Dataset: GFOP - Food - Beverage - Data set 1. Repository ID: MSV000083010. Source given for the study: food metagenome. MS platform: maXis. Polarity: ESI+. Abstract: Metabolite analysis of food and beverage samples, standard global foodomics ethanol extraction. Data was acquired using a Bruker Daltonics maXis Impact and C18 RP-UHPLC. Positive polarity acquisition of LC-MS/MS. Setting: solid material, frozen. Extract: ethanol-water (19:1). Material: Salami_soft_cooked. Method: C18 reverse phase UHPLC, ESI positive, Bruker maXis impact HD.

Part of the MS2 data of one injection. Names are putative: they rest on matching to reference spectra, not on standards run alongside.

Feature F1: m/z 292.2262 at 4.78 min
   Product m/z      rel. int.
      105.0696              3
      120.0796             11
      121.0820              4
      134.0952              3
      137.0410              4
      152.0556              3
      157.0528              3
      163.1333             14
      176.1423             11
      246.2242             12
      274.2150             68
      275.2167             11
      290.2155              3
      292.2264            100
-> Ion C18H30NO2+, likely [M+H]+ of C18H29NO2; structure open. Confidence 0.99.
Peak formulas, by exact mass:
  105.0696: C8H9+
  120.0796: C8H10N+
  134.0952: C9H12N+
  176.1423: C12H18N+
  274.2150: C18H28NO+
  292.2264: precursor

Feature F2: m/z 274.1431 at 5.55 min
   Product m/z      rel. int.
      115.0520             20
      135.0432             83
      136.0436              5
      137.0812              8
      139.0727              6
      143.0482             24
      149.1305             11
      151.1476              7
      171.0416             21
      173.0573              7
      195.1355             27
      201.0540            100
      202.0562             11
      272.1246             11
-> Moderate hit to Piperlonguminine, c1(C=CC=CC(=O)NCC(C)C)ccc2c(c1)OCO2; C16H19NO3 as [M+H]+. The formula is firmer than the structure. Compound class: Benzodioxoles.
Peak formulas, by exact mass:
  135.0432: C8H7O2+
  143.0482: C10H7O+
  171.0416: C11H7O2+
  173.0573: C11H9O2+
  201.0540: C12H9O3+

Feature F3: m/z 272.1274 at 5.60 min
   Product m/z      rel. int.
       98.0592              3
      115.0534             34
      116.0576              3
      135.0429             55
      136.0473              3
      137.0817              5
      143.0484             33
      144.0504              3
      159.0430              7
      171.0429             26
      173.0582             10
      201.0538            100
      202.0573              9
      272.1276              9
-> [M+H]+, C16H17NO3, O=C(C=CC=Cc1ccc2c(c1)OCO2)N1CCCC1, Piperyline [level 2]. (Benzodioxoles).
Peak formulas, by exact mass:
  98.0592: C5H8NO+ from *C(=O)N1CCCC1
  115.0534: C9H7+
  135.0429: C8H7O2+
  143.0484: C10H7O+
  159.0430: C10H7O2+
  171.0429: C11H7O2+
  173.0582: C11H9O2+ from *C=CC=Cc1ccc2c(c1)OCO2
  201.0538: C12H9O3+ from *C(=O)C=CC=Cc1ccc2c(c1)OCO2
  272.1276: precursor

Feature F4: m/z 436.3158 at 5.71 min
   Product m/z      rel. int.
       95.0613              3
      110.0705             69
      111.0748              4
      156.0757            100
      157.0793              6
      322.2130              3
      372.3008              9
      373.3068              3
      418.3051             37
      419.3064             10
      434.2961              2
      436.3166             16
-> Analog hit: FA 18:2 amide of histidine | [M+H]+ | delta +18.0106 | +H2O. (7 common, 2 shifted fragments) Ion formula C24H42N3O4+. Suggests water added: a hydrated form, or a less dehydrated ion of the same compound. The scaffold is a hypothesis.
Peak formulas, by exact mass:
  110.0705: C5H8N3+
  156.0757: C6H10N3O2+
  372.3008: C23H38N3O+
  418.3051: C24H40N3O3+
  436.3166: precursor

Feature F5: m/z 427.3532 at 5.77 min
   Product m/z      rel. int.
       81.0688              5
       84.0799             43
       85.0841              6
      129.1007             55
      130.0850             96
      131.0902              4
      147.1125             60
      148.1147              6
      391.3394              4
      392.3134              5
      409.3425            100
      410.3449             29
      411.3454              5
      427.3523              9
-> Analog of 3-hydroxytetradecanoyl lysine (CCCCCCCCCCCC(O)CC(=O)NC(CCCCN)C(=O)O); mass difference +54.0470, +C4H6. (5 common, 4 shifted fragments) So [M+H]+ of C24H46N2O4. The link is tentative.
Peak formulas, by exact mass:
  81.0688: C6H9+
  84.0799: C5H10N+
  129.1007: C6H13N2O+
  130.0850: C6H12NO2+
  147.1125: C6H15N2O2+
  392.3134: C24H42NO3+
  409.3425: C24H45N2O3+
  427.3523: precursor

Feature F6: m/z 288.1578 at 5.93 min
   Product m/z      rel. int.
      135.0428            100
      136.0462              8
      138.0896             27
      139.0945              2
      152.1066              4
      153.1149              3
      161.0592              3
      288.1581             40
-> Level 2: Piperanine | C17H21NO3 | [M+H]+ | C(=CC(=O)N1CCCCC1)CCc1ccc2c(c1)OCO2.
Peak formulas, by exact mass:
  135.0428: C8H7O2+ methylenedioxybenzyl or methoxybenzoyl
  138.0896: C8H12NO+ from *C=CC(=O)N1CCCCC1
  152.1066: C9H14NO+ from *CC=CC(=O)N1CCCCC1
  161.0592: C10H9O2+
  288.1581: precursor

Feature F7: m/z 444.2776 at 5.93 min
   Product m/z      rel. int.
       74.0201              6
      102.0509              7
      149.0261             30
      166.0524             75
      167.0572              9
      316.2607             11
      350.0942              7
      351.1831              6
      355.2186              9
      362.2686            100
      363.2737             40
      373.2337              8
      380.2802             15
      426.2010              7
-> Unknown.

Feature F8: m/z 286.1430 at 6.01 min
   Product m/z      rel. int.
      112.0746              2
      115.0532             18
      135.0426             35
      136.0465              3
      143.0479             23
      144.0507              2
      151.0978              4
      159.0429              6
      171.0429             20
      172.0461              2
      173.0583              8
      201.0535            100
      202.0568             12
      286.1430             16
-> C17H19NO3, seen as [M+H]+. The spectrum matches Piperine, c1cc2c(cc1C=CC=CC(=O)N1CCCCC1)OCO2 (MSI level 2).
Peak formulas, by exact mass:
  112.0746: C6H10NO+ from *C(=O)N1CCCCC1
  115.0532: C9H7+
  135.0426: C8H7O2+
  143.0479: C10H7O+
  159.0429: C10H7O2+
  171.0429: C11H7O2+
  173.0583: C11H9O2+ from *C=CC=Cc1ccc2c(c1)OCO2
  201.0535: C12H9O3+ from *C(=O)C=CC=Cc1ccc2c(c1)OCO2
  286.1430: precursor

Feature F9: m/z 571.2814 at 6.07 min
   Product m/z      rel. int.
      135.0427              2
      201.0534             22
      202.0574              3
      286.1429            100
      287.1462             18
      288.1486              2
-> Composition C34H39N2O6+; not identified further. Likely class: Benzodioxoles. Confidence 1.00.
Peak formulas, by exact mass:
  201.0534: C12H9O3+
  286.1429: C17H20NO3+

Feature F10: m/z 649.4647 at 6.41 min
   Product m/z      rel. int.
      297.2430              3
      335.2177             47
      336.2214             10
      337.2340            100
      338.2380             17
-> No annotation.

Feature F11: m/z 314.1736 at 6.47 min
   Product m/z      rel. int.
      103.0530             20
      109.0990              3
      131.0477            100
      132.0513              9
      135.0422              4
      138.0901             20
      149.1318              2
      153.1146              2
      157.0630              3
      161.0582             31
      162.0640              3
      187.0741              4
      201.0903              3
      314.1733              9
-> Composition C19H24NO3+; not identified further. Confidence 1.00.
Peak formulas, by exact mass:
  103.0530: C8H7+
  131.0477: C9H7O+
  135.0422: C8H7O2+
  138.0901: C8H12NO+
  161.0582: C10H9O2+
  314.1733: precursor

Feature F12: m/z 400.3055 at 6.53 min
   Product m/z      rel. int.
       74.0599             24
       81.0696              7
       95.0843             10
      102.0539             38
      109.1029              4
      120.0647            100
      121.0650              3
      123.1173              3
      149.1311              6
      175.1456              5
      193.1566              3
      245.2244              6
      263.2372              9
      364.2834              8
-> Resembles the [M+H]+ spectrum of 3-hydroxyhexadecanoyl homoserine (CCCCCCCCCCCCCC(O)CC(=O)NC(CCO)C(=O)O, m/z 374.2901); the precursor differs by +C2H2. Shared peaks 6, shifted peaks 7. Likely C22H41NO5, observed as [M+H]+. Suggests C2H2 more (two carbons and a double bond). The formula is firmer than the structure.
Peak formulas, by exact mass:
  74.0599: C3H8NO+
  81.0696: C6H9+
  95.0843: C7H11+
  102.0539: C4H8NO2+
  120.0647: C4H10NO3+
  123.1173: C9H15+
  149.1311: C11H17+
  175.1456: C13H19+
  263.2372: C18H31O+
  364.2834: C22H38NO3+

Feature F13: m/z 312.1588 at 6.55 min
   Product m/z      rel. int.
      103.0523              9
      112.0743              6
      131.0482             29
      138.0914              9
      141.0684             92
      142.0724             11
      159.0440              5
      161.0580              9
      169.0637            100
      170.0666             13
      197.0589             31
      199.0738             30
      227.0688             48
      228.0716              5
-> Composition C19H22NO3+; not identified further. Likely class: Benzodioxoles. Confidence 1.00.
Peak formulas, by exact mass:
  103.0523: C8H7+
  112.0743: C6H10NO+
  131.0482: C9H7O+
  138.0914: C8H12NO+
  141.0684: C11H9+
  159.0440: C10H7O2+
  161.0580: C10H9O2+
  169.0637: C12H9O+
  197.0589: C13H9O2+
  199.0738: C13H11O2+
  227.0688: C14H11O3+

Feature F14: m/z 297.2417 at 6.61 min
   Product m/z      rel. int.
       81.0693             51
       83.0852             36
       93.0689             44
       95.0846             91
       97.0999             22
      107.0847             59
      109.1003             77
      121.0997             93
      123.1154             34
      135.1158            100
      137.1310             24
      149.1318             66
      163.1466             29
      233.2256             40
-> Composition C18H33O3+; not identified further. Confidence 0.99.
Peak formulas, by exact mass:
  81.0693: C6H9+
  83.0852: C6H11+
  93.0689: C7H9+
  95.0846: C7H11+
  97.0999: C7H13+
  107.0847: C8H11+
  109.1003: C8H13+
  121.0997: C9H13+
  123.1154: C9H15+
  135.1158: C10H15+
  137.1310: C10H17+
  149.1318: C11H17+
  163.1466: C12H19+
  233.2256: C17H29+

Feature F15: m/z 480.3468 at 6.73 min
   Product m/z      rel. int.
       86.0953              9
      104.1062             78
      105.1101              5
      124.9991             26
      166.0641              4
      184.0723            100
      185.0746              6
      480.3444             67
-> Composition C24H51NO6P+; not identified further. Confidence 1.00.
Peak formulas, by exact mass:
  86.0953: C5H12N+
  104.1062: C5H14NO+
  124.9991: C2H6O4P+
  184.0723: C5H15NO4P+
  480.3444: precursor

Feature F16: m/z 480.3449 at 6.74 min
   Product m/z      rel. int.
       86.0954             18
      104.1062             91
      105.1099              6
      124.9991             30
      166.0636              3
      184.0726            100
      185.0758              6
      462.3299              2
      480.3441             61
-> Composition C24H51NO6P+; not identified further. Likely class: Glycerophospholipids. Confidence 1.00.
Peak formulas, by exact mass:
  86.0954: C5H12N+
  104.1062: C5H14NO+
  124.9991: C2H6O4P+
  184.0726: C5H15NO4P+
  480.3441: precursor

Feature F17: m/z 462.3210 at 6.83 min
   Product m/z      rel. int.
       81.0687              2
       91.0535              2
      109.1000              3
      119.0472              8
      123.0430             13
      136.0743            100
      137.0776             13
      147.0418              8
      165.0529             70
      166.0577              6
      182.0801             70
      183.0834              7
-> Composition C27H44NO5+; not identified further. Likely class: Carboxylic acids and derivatives. Confidence 1.00.
Peak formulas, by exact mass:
  119.0472: C8H7O+
  123.0430: C7H7O2+
  136.0743: C8H10NO+
  147.0418: C9H7O2+
  165.0529: C9H9O3+
  182.0801: C9H12NO3+

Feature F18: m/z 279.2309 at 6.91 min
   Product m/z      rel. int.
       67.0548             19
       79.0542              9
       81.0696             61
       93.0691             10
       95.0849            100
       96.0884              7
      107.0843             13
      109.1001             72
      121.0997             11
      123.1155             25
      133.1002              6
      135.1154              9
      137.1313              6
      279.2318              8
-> Lipid FA 18:3 (C18H30O2, [M+H]+), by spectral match. Double-bond position and branching are not determined.
Peak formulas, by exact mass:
  67.0548: C5H7+
  79.0542: C6H7+
  81.0696: C6H9+
  93.0691: C7H9+
  95.0849: C7H11+
  107.0843: C8H11+
  109.1001: C8H13+
  121.0997: C9H13+
  123.1155: C9H15+
  133.1002: C10H13+
  135.1154: C10H15+
  137.1313: C10H17+
  279.2318: precursor

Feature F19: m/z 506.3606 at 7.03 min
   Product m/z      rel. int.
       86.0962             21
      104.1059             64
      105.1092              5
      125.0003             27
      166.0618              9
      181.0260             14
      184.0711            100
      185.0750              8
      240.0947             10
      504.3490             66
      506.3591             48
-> [M+H]+ of LPC O-18:2, C26H52NO6P. Confidence 0.93.
Peak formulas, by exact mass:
  86.0962: C5H12N+
  104.1059: C5H14NO+
  166.0618: C5H13NO3P+
  184.0711: C5H15NO4P+
  506.3591: precursor

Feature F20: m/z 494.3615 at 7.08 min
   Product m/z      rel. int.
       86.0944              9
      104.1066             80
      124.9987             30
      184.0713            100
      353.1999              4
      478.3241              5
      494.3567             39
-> [M+H]+ of LPC O-17:1, C25H52NO6P. Confidence 0.91.
Peak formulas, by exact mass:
  104.1066: C5H14NO+
  124.9987: C2H6O4P+
  184.0713: C5H15NO4P+
  478.3241: C24H49NO6P+
  494.3567: precursor

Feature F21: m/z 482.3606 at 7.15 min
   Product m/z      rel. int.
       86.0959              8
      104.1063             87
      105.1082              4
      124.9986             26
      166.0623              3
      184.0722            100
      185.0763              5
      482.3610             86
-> C24H52NO6P, seen as [M+H]+: LPC O-16:0.
Peak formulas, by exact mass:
  86.0959: C5H12N+
  104.1063: C5H14NO+
  124.9986: C2H6O4P+
  166.0623: C5H13NO3P+
  184.0722: C5H15NO4P+
  482.3610: precursor

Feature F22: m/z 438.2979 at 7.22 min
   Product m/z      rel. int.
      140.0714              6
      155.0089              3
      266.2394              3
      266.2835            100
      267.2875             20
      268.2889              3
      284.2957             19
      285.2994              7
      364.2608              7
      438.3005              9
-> Ion C21H45NO6P+, likely [M+H]+ of C21H44NO6P; structure open. Likely class: Glycerophospholipids. Confidence 0.98.
Peak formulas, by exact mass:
  266.2835: C18H36N+
  364.2608: C18H39NO4P+

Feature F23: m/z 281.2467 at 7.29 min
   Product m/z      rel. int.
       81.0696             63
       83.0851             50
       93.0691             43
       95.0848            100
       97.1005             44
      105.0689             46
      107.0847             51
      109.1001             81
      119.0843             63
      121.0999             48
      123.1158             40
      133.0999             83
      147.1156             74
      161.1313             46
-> Composition C18H33O2+; not identified further. Likely class: Fatty Acyls. Confidence 1.00.
Peak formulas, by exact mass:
  81.0696: C6H9+
  83.0851: C6H11+
  93.0691: C7H9+
  95.0848: C7H11+
  97.1005: C7H13+
  105.0689: C8H9+
  107.0847: C8H11+
  109.1001: C8H13+
  119.0843: C9H11+
  121.0999: C9H13+
  123.1158: C9H15+
  133.0999: C10H13+
  147.1156: C11H15+

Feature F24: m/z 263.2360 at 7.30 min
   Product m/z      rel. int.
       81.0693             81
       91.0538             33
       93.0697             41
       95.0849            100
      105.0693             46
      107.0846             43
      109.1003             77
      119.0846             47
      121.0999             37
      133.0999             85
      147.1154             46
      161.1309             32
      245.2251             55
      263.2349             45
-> Composition C18H31O+; not identified further. Confidence 1.00.
Peak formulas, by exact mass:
  81.0693: C6H9+
  91.0538: C7H7+
  93.0697: C7H9+
  95.0849: C7H11+
  105.0693: C8H9+
  107.0846: C8H11+
  109.1003: C8H13+
  119.0846: C9H11+
  121.0999: C9H13+
  133.0999: C10H13+
  147.1154: C11H15+
  161.1309: C12H17+
  245.2251: C18H29+
  263.2349: precursor

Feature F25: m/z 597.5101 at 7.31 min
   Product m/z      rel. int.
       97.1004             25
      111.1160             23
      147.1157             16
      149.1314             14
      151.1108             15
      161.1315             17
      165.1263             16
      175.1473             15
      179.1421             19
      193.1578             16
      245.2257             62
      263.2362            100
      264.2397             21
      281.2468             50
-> Composition C36H69O6+; not identified further. Confidence 0.99.
Peak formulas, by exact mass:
  97.1004: C7H13+
  111.1160: C8H15+
  147.1157: C11H15+
  149.1314: C11H17+
  151.1108: C10H15O+
  161.1315: C12H17+
  165.1263: C11H17O+
  175.1473: C13H19+
  179.1421: C12H19O+
  193.1578: C13H21O+
  245.2257: C18H29+
  263.2362: C18H31O+
  281.2468: C18H33O2+

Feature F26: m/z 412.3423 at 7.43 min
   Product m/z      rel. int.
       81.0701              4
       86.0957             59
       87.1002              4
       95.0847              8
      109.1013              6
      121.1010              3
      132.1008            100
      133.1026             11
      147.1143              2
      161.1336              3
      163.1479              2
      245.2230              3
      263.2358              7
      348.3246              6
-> Composition C24H46NO4+; not identified further. Likely class: Carboxylic acids and derivatives. Confidence 1.00.
Peak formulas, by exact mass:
  86.0957: C5H12N+
  95.0847: C7H11+
  109.1013: C8H13+
  132.1008: C6H14NO2+
  263.2358: C18H31O+
  348.3246: C23H42NO+

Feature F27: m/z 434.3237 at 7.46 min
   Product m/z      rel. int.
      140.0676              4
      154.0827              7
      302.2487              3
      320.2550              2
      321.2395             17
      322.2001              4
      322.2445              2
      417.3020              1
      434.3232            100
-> Ion C24H45NNaO4+, likely [M+Na]+ of C24H45NO4; structure open. Confidence 0.97.
Peak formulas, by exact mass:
  140.0676: C5H11NNaO2+
  154.0827: C6H13NNaO2+
  434.3232: precursor

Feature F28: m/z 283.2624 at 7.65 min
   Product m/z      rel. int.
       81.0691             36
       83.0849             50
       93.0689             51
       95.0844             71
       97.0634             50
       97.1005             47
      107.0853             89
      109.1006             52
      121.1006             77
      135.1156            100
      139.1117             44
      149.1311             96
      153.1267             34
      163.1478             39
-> Composition C18H35O2+; not identified further. Likely class: Fatty Acyls. Confidence 1.00.
Peak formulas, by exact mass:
  81.0691: C6H9+
  83.0849: C6H11+
  93.0689: C7H9+
  95.0844: C7H11+
  97.0634: C6H9O+
  97.1005: C7H13+
  107.0853: C8H11+
  109.1006: C8H13+
  121.1006: C9H13+
  135.1156: C10H15+
  139.1117: C9H15O+
  149.1311: C11H17+
  153.1267: C10H17O+

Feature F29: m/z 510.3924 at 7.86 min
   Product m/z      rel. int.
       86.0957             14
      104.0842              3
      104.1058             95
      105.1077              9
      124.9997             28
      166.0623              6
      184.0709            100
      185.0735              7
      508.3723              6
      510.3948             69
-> Lipid LPC O-18:0 (C26H56NO6P, [M+H]+), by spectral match. Belongs to ether lysophosphatidylcholine.
Peak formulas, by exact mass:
  86.0957: C5H12N+
  104.1058: C5H14NO+
  124.9997: C2H6O4P+
  166.0623: C5H13NO3P+
  184.0709: C5H15NO4P+

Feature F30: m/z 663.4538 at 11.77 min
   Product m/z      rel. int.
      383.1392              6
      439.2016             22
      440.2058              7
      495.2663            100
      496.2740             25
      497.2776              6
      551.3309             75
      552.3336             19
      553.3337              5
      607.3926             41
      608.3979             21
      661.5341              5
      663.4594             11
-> Tris(2,4-di-tert-butylphenyl)phosphate, C42H63O4P, [M+H]+, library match (level 2). SMILES CC(C)(C)c1ccc(OP(=O)(Oc2ccc(C(C)(C)C)cc2C(C)(C)C)Oc2ccc(C(C)(C)C)cc2C(C)(C)C)c(C(C)(C)C)c1. Compound class: Organic acids and derivatives > Organic phosphoric acids and derivatives.
Peak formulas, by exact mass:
  383.1392: C22H24O4P+
  439.2016: C26H32O4P+
  495.2663: C30H40O4P+
